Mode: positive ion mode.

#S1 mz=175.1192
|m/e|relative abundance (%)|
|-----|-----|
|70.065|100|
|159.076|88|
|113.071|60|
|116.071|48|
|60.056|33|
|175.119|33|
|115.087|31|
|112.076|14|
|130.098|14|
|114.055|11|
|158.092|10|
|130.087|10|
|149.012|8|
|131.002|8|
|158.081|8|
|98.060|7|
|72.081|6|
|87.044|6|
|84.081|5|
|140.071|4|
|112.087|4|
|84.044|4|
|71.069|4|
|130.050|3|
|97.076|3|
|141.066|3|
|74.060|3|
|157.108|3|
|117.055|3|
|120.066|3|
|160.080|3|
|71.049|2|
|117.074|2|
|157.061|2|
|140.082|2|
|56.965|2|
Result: Assigned ions: 113.071 C5H9N2O+, 70.065 C4H8N+. The ion is C6H15N4O2+. Possibly formed in the source. (p = 1.00). tR 0.2 min.

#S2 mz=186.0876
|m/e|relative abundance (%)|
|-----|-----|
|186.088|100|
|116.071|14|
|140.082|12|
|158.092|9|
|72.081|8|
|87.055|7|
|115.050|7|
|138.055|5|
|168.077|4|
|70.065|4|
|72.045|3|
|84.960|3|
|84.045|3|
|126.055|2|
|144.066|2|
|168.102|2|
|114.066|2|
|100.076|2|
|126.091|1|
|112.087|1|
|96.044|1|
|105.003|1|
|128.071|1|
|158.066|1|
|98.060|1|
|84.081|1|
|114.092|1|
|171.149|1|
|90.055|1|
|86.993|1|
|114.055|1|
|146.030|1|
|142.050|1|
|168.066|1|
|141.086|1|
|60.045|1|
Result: Main product ions: 140.082 C6H10N3O+, 116.071 C5H10NO2+. Ion formula probably C7H12N3O3+. (p = 0.59). tR 0.3 min.

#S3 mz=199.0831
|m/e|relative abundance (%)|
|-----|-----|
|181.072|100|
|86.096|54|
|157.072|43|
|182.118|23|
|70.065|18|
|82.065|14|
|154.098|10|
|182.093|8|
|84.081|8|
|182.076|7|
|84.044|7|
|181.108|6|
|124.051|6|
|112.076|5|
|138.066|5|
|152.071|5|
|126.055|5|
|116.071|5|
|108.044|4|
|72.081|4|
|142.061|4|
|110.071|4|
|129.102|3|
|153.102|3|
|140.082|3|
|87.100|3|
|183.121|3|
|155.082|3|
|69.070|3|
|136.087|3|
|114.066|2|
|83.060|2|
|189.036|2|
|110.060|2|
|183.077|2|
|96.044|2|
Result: Assigned ions: 181.072 C7H9N4O2+, 157.072 C5H9N4O2+, 70.065 C4H8N+. Ion C7H11N4O3+, likely [M+H]+ of C7H10N4O3; structure open. (p = 0.96). tR 0.3 min.
Possible structures for C7H10N4O3 [M+H]+ (probability): 5-Acetylamino-6-amino-3-methyluracil, CC(=O)Nc1c(N)[nH]c(=O)n(C)c1=O (0.17); none of these (0.83)

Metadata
Source: Homo sapiens
Instrument: Q Exactive
Preparation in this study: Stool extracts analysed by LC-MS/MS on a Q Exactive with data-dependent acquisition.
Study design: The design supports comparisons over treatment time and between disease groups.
Run details: clinical group: ulcerative colitis; time: week 2; material: feces
Project: Untargeted Metabolomics Samples UCSD
